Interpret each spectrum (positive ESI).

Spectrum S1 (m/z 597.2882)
129.0549:62 [C6H9O3+];147.0650:49 [C6H11O4+];184.0735:39;215.1279:184 [C11H19O4+];237.1097:74 [C11H18NaO4+];255.1201:34;365.1591:31;383.1676:1000 [C17H28NaO8+];384.1705:174;419.0018:32;419.9962:86;420.9930:65;451.2303:334 [C22H36NaO8+];452.2342:79;469.2406:278 [C22H38NaO9+];470.2431:58
-> Ion C28H46NaO12+, likely [M+Na]+ of C28H46O12; structure open. Class: Carboxylic acids and derivatives. Confidence 0.99. RT 996 s.
Candidates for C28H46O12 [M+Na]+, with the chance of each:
  CC(C)(COC(=O)CCCCC(=O)O)COC(=O)CCCCC(=O)OCC(C)(C)COC(=O)CCCCC(=O)O (in silico), p=14%
  CCC(COC(=O)CCCCC(=O)O)COC(=O)CCCCC(=O)OCC(CC)COC(=O)CCCCC(=O)O (in silico), p=4%
  other, p=82%

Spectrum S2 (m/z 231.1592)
101.0594:315 [C5H9O2+];121.1012:373 [C9H13+];129.0545:722 [C6H9O3+];131.0854:168 [C10H11+];139.1118:563 [C9H15O+];143.0851:169 [C11H11+];145.1011:185 [C11H13+];147.0653:1000 [C6H11O4+];149.0955:183 [C10H13O+];161.0965:141 [C11H13O+];171.1169:337;173.0958:164;185.1317:330;189.0909:159;189.1273:142;213.0913:138;213.1276:317;216.0941:327
-> Ion C12H23O4+, likely [M+H]+ of C12H22O4; structure open. Class: Fatty Acyls. Confidence 0.97. RT 997 s.
Candidates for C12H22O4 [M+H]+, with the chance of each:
  Diisopropyl adipate, CC(C)OC(=O)CCCCC(=O)OC(C)C, p=47%
  other, p=53%

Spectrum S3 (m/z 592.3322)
101.0593:49 [C5H9O2+];111.0439:53 [C6H7O2+];129.0546:190 [C6H9O3+];147.0652:209 [C6H11O4+];197.1167:73 [C11H17O3+];215.1277:1000 [C11H19O4+];429.2485:143 [C22H37O8+]
-> Ion C28H50NO12+, likely [M+NH4]+ of C28H46O12; structure open. Confidence 0.95. RT 999 s.
Candidates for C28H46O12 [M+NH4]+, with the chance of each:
  CC(C)(COC(=O)CCCCC(=O)O)COC(=O)CCCCC(=O)OCC(C)(C)COC(=O)CCCCC(=O)O (in silico), p=22%
  other, p=78%

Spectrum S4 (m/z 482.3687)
57.0333:1000 [C3H5O+];59.0489:385 [C3H7O+];75.0436:35;79.0541:31;81.0696:182 [C6H9+];97.0646:122 [C6H9O+];99.0802:405 [C6H11O+];101.0959:47 [C6H13O+];115.0752:661 [C6H11O2+];117.0911:175 [C6H13O2+];157.1222:847 [C9H17O2+];303.0976:32;441.2180:69
-> Ion C24H52NO8+, likely [M+NH4]+ of C24H48O8; structure open. Class: Organooxygen compounds. Confidence 0.89. RT 1004 s.
Candidates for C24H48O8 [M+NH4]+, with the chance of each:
  C=CCOCC(C)OCC(C)OCC(C)OCC(C)OCC(C)OCC(C)OCC(C)O (in silico), p=22%
  other, p=78%

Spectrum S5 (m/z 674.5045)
57.0333:55 [C3H5O+];59.0489:1000 [C3H7O+];99.0811:47 [C6H11O+];115.0751:117 [C6H11O2+];117.0909:470 [C6H13O2+];175.1335:49 [C9H19O3+]
-> PPG (11), CC(O)COC(C)COC(C)COC(C)COC(C)COC(C)COC(C)COC(C)COC(C)COC(C)COC(C)CO; C33H68O12, [M+NH4]+. No standard was run. Class: Organooxygen compounds. Confidence 0.93. RT 1008 s.
Candidates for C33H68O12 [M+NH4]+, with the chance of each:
  PPG (11), CC(O)COC(C)COC(C)COC(C)COC(C)COC(C)COC(C)COC(C)COC(C)COC(C)COC(C)CO, p=93%
  other, p=7%

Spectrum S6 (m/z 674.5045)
57.0333:92 [C3H5O+];59.0490:1000 [C3H7O+];88.1231:45;93.0341:43 [C6H5O+];99.0805:59 [C6H11O+];115.0759:124 [C6H11O2+];117.0910:596 [C6H13O2+];123.8944:49;133.1417:44;145.9546:48;163.1821:56;199.0033:50;314.7601:50;428.4230:50;436.3339:49;609.8989:51
-> PPG (11), CC(O)COC(C)COC(C)COC(C)COC(C)COC(C)COC(C)COC(C)COC(C)COC(C)COC(C)CO; C33H68O12, [M+NH4]+. No standard was run. Class: Organooxygen compounds. Confidence 0.90. RT 1009 s.
Candidates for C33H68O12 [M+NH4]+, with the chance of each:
  PPG (11), CC(O)COC(C)COC(C)COC(C)COC(C)COC(C)COC(C)COC(C)COC(C)COC(C)COC(C)CO, p=90%
  other, p=10%

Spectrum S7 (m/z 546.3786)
58.0661:15;79.0556:15;91.0559:17;93.0716:17;100.1071:19;100.1137:92;104.1015:17;104.1085:101;105.0718:14;119.0874:18;132.1016:43 [C6H14NO2+];144.1017:124 [C7H14NO2+];162.1125:65 [C7H16NO3+];200.1290:16;218.1389:30 [C10H20NO4+];236.1492:357 [C10H22NO5+];385.2724:16 [C25H37O3+];546.3780:1000 [C32H52NO6+ (precursor)]
-> Lipid: LDGTS 22:6 (C32H51NO6, [M+H]+). RT 1011 s.

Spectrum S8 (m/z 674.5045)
57.0329:81 [C3H5O+];59.0489:1000 [C3H7O+];87.0438:56 [C4H7O2+];97.0643:54 [C6H9O+];99.0802:152 [C6H11O+];101.0958:61 [C6H13O+];115.0752:196 [C6H11O2+];117.0551:107 [C5H9O3+];117.0910:588 [C6H13O2+];157.1217:76 [C9H17O2+];175.1323:67 [C9H19O3+];184.0725:51;360.3892:32
-> PPG (11), CC(O)COC(C)COC(C)COC(C)COC(C)COC(C)COC(C)COC(C)COC(C)COC(C)COC(C)CO; C33H68O12, [M+NH4]+. No standard was run. Class: Organooxygen compounds. Confidence 0.91. RT 1018 s.
Candidates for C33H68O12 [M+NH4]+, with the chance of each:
  PPG (11), CC(O)COC(C)COC(C)COC(C)COC(C)COC(C)COC(C)COC(C)COC(C)COC(C)COC(C)CO, p=91%
  other, p=9%

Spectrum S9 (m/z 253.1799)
57.0697:32;97.0283:49 [C5H5O2+];123.0441:54 [C7H7O2+];141.0547:592 [C7H9O3+];179.1068:216 [C11H15O2+];197.1173:1000 [C11H17O3+]
-> Ion C15H25O3+, likely [M+H]+ of C15H24O3; structure open. Confidence 0.95. RT 1022 s.
Candidates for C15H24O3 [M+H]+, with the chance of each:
  5,7-ditert-butyl-8-oxabicyclo[3.2.1]octane-3,6-dione, CC(C)(C)C1C(=O)C2(C(C)(C)C)CC(=O)CC1O2, p=9%
  CC(C)(C)CC(=O)C=CC=CC(=O)OC(C)(C)C (in silico), p=4%
  other, p=87%

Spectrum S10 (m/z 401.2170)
69.0697:129 [C5H9+];83.0490:90 [C5H7O+];101.0596:290 [C5H9O2+];111.0440:322 [C6H7O2+];129.0546:1000 [C6H9O3+];130.0580:37;141.0909:34;147.0653:446 [C6H11O4+];169.0860:158 [C9H13O3+];179.1067:32;187.0966:363 [C9H15O4+];197.1173:51 [C11H17O3+];215.1279:445 [C11H19O4+];216.1313:36;255.1595:64 [C14H23O4+]
-> Ion C20H33O8+, likely [M+H]+ of C20H32O8; structure open. Confidence 0.95. RT 1022 s.

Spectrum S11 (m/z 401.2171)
69.0696:130 [C5H9+];83.0489:85 [C5H7O+];101.0595:295 [C5H9O2+];111.0439:319 [C6H7O2+];129.0545:1000 [C6H9O3+];141.0910:34;147.0651:455 [C6H11O4+];169.0858:154 [C9H13O3+];187.0964:339 [C9H15O4+];197.1173:48 [C11H17O3+];215.1277:452 [C11H19O4+];255.1590:64 [C14H23O4+];273.1697:34
-> Ion C20H33O8+, likely [M+H]+ of C20H32O8; structure open. Confidence 0.95. RT 1023 s.

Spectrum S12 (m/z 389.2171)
69.0697:115 [C5H9+];83.0489:42 [C5H7O+];97.0646:49 [C6H9O+];111.0439:174 [C6H7O2+];115.0752:272 [C6H11O2+];129.0546:667 [C6H9O3+];143.0703:290 [C7H11O3+];147.0652:36;161.0809:355 [C7H13O4+];187.1122:33;197.1169:31;229.1435:1000 [C12H21O4+]
-> Ion C19H33O8+, likely [M+H]+ of C19H32O8; structure open. Confidence 0.99. RT 1027 s.

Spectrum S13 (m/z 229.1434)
69.0697:231 [C5H9+];73.0646:31;83.0489:80 [C5H7O+];97.0646:85 [C6H9O+];111.0439:325 [C6H7O2+];115.0752:374 [C6H11O2+];129.0546:1000 [C6H9O3+];143.0703:233 [C7H11O3+];147.0652:41 [C6H11O4+];161.0809:247 [C7H13O4+];229.1433:444 [C12H21O4+ (precursor)]
-> Composition C12H21O4+; not identified further. Confidence 0.99. RT 1028 s.

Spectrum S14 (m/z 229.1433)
69.0697:225 [C5H9+];83.0490:75 [C5H7O+];97.0647:86 [C6H9O+];111.0440:306 [C6H7O2+];115.0754:362 [C6H11O2+];129.0547:1000 [C6H9O3+];143.0704:227 [C7H11O3+];147.0654:34;161.0810:250 [C7H13O4+];229.1436:463 [C12H21O4+ (precursor)]
-> Composition C12H21O4+; not identified further. Confidence 0.99. RT 1029 s.

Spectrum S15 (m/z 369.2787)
95.0855:61 [C7H11+];107.0855:72 [C8H11+];115.0754:119 [C6H11O2+];133.1014:73 [C10H13+];145.1014:94 [C11H13+];147.1170:71 [C11H15+];159.1171:107 [C12H15+];161.1327:71 [C12H17+];185.1328:72 [C14H17+];199.1485:131 [C15H19+];209.1331:61 [C16H17+];213.1641:170 [C16H21+];227.1439:111;227.1795:142 [C17H23+];241.1953:117 [C18H25+];319.2425:94 [C24H31+];337.2529:142 [C24H33O+];369.2793:1000 [C25H37O2+ (precursor)]
-> Composition C25H37O2+; not identified further. Class: Steroids and steroid derivatives. Confidence 1.00. RT 1030 s.

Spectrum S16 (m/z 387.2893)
107.0852:72 [C8H11+];115.0752:89 [C6H11O2+];133.1013:52 [C10H13+];145.1013:66 [C11H13+];147.1170:68 [C11H15+];159.1168:119 [C12H15+];161.1327:59 [C12H17+];185.1326:49 [C14H17+];199.1482:166 [C15H19+];213.1638:203 [C16H21+];227.1432:67 [C16H19O+];227.1794:109 [C17H23+];229.1582:52 [C16H21O+];261.1845:50 [C17H25O2+];275.2004:80 [C18H27O2+];319.2418:76 [C24H31+];337.2525:127 [C24H33O+];369.2788:1000 [C25H37O2+]
-> Composition C25H39O3+; not identified further. Class: Steroids and steroid derivatives. Confidence 1.00. RT 1032 s.

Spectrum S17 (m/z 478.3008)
69.0697:56 [C5H9+];101.0593:99 [C5H9O2+];111.0435:100 [C6H7O2+];115.0753:77 [C6H11O2+];129.0546:457 [C6H9O3+];143.0701:154 [C7H11O3+];147.0653:298 [C6H11O4+];161.0807:222 [C7H13O4+];197.1175:58 [C11H17O3+];215.1275:302 [C11H19O4+];229.1433:1000 [C12H21O4+];301.2008:212 [C16H29O5+];309.0992:89
-> Ion C23H44NO9+, likely [M+NH4]+ of C23H40O9; structure open. Confidence 0.99. RT 1036 s.

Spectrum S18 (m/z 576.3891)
67.0540:509 [C5H7+];73.0282:438 [C3H5O2+];79.0540:808 [C6H7+];81.0697:470 [C6H9+];91.0541:1000 [C7H7+];93.0697:831 [C7H9+];95.0853:540 [C7H11+];104.1068:721 [C5H14NO+];105.0698:711 [C8H9+];107.0854:484 [C8H11+];117.0698:485 [C9H9+];119.0855:681 [C9H11+];121.1011:293 [C9H13+];131.0855:641 [C10H11+];133.1012:377 [C10H13+];143.0855:295 [C11H11+];145.1012:420 [C11H13+];413.2685:513 [C26H37O4+]
-> Composition C33H54NO7+; not identified further. Confidence 0.91. RT 1037 s.

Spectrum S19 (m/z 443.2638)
69.0697:195 [C5H9+];83.0489:85 [C5H7O+];97.0646:53 [C6H9O+];101.0595:87 [C5H9O2+];111.0439:309 [C6H7O2+];115.0752:214 [C6H11O2+];129.0546:1000 [C6H9O3+];130.0578:48;143.0703:305 [C7H11O3+];147.0652:169 [C6H11O4+];151.1116:31;161.0809:407 [C7H13O4+];179.1067:63 [C11H15O2+];197.1172:81 [C11H17O3+];215.1278:113 [C11H19O4+];229.1434:513 [C12H21O4+];230.1469:50;283.1908:37
-> Composition C23H39O8+; not identified further. Confidence 0.95. RT 1038 s.

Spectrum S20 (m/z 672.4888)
57.0333:79 [C3H5O+];59.0489:404 [C3H7O+];69.0697:56 [C5H9+];75.0439:88 [C3H7O2+];87.0440:51 [C4H7O2+];97.0646:335 [C6H9O+];99.0804:34;115.0752:1000 [C6H11O2+];117.0909:216 [C6H13O2+]
-> Ion C33H70NO12+, likely [M+NH4]+ of C33H66O12; structure open. Class: Organooxygen compounds. Confidence 0.95. RT 1039 s.
Candidates, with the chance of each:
  CC(O)COC(C)COC(C)COC(C)COC(C)COC(C)COC(C)COC(C)COC(C)COC(C)COCC1CO1 as [M+NH4]+ (in silico), p=15%
  CC(O)COC(C)COC(C)COCCN(CCOCC(C)OCC(C)OCC(C)O)CCOC(C)COC(C)COC(C)CO as [M+H]+, p=13%
  other, p=72%

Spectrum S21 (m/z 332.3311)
58.0650:49 [C3H8N+];91.0541:424 [C7H7+];92.0573:29;240.2688:545 [C16H34N+];241.2722:91;332.3314:1000 [C23H42N+ (precursor)]
-> [M]+ of C23H42N: Benzyl-dimethyl-tetradecylammonium, CCCCCCCCCCCCCC[N+](C)(C)Cc1ccccc1, or an isomer much like it. Class: Benzene and substituted derivatives. Confidence 0.97. RT 1040 s.
Candidates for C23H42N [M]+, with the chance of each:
  Benzyl-dimethyl-tetradecylammonium, CCCCCCCCCCCCCC[N+](C)(C)Cc1ccccc1, p=97%
  other, p=3%

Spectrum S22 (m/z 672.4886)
57.0333:60 [C3H5O+];59.0489:374 [C3H7O+];69.0695:59 [C5H9+];75.0437:76 [C3H7O2+];87.0440:38;87.0803:48 [C5H11O+];97.0646:307 [C6H9O+];99.0805:31;115.0751:1000 [C6H11O2+];117.0906:152 [C6H13O2+]
-> Ion C33H70NO12+, likely [M+NH4]+ of C33H66O12; structure open. Class: Organooxygen compounds. Confidence 0.95. RT 1040 s.
Candidates, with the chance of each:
  CC(O)COC(C)COC(C)COC(C)COC(C)COC(C)COC(C)COC(C)COC(C)COC(C)COCC1CO1 as [M+NH4]+ (in silico), p=15%
  CC(O)COC(C)COC(C)COCCN(CCOCC(C)OCC(C)OCC(C)O)CCOC(C)COC(C)COC(C)CO as [M+H]+, p=13%
  other, p=72%

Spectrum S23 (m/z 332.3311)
58.0650:59 [C3H8N+];91.0540:474 [C7H7+];92.0573:36;240.2687:568 [C16H34N+];241.2721:99;332.3312:1000 [C23H42N+ (precursor)]
-> [M]+ of C23H42N: Benzyl-dimethyl-tetradecylammonium, CCCCCCCCCCCCCC[N+](C)(C)Cc1ccccc1, or an isomer much like it. Class: Benzene and substituted derivatives. Confidence 0.97. RT 1041 s.
Candidates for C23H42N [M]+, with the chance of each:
  Benzyl-dimethyl-tetradecylammonium, CCCCCCCCCCCCCC[N+](C)(C)Cc1ccccc1, p=97%
  other, p=3%

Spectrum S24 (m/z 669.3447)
129.0547:217 [C6H9O3+];147.0649:217 [C6H11O4+];215.1273:216 [C11H19O4+];237.1091:82 [C11H18NaO4+];287.1852:222 [C15H27O5+];309.1674:93 [C15H26NaO5+];383.1676:1000 [C17H28NaO8+];384.1714:176;451.2296:444 [C22H36NaO8+];452.2331:98;455.2249:910 [C21H36NaO9+];456.2285:201;469.2414:91;523.2876:297 [C26H44NaO9+];524.2933:100;541.2985:166;597.3069:435;598.2910:116
-> Ion C32H54NaO13+, likely [M+Na]+ of C32H54O13; structure open. Confidence 0.94. RT 1050 s.

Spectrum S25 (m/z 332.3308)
58.0649:47 [C3H8N+];91.0541:385 [C7H7+];92.0573:25;240.2687:506 [C16H34N+];241.2722:75;332.3313:1000 [C23H42N+ (precursor)]
-> Composition C23H42N+; not identified further. Class: Benzene and substituted derivatives. Confidence 1.00. RT 1051 s.

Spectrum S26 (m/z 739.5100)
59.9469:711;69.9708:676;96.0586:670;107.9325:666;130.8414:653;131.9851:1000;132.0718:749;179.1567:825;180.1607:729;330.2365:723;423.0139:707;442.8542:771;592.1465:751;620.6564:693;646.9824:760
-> No annotation. RT 1058 s.

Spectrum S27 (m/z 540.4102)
57.0333:1000 [C3H5O+];59.0489:486 [C3H7O+];75.0438:49 [C3H7O2+];81.0697:238 [C6H9+];97.0644:194 [C6H9O+];99.0802:425 [C6H11O+];101.0959:65 [C6H13O+];115.0752:887 [C6H11O2+];117.0908:233 [C6H13O2+];157.1223:937 [C9H17O2+];265.0823:81;409.2047:32;505.3851:40
-> Ion C27H58NO9+, likely [M+NH4]+ of C27H54O9; structure open. Class: Organooxygen compounds. Confidence 0.90. RT 1068 s.
Candidates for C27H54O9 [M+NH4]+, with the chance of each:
  C=CCOCC(C)OCC(C)OCC(C)OCC(C)OCC(C)OCC(C)OCC(C)OCC(C)O (in silico), p=19%
  C=CCOC(C)COC(C)COC(C)COC(C)COC(C)COC(C)COC(C)COC(C)CO (in silico), p=3%
  other, p=78%

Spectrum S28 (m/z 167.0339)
107.0858:60;125.0965:55;149.0234:1000 [C8H5O3+];152.0626:65
-> Ion C8H7O4+, likely [M+H]+ of C8H6O4; structure open. Confidence 0.96. RT 1085 s.
Candidates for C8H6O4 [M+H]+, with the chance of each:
  Terephthalic acid, O=C(O)c1ccc(C(=O)O)cc1, p=7%
  2-methyl-5-oxo-3-(2-oxoethenyl)penta-2,4-dienoic acid, CC(C(=O)O)=C(C=C=O)C=C=O, p=6%
  other, p=87%

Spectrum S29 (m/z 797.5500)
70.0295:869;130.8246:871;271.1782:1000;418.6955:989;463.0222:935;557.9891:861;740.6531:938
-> No confident match or formula. RT 1100 s.

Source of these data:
Source given for the study: environmental samples
Acquired on: Q Exactive
Preparation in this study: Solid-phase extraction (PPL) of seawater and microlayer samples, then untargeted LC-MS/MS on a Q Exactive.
Material: total organic matter
Extract: solid-phase extraction (PPL)
Setting: seaspray mesocosm
Data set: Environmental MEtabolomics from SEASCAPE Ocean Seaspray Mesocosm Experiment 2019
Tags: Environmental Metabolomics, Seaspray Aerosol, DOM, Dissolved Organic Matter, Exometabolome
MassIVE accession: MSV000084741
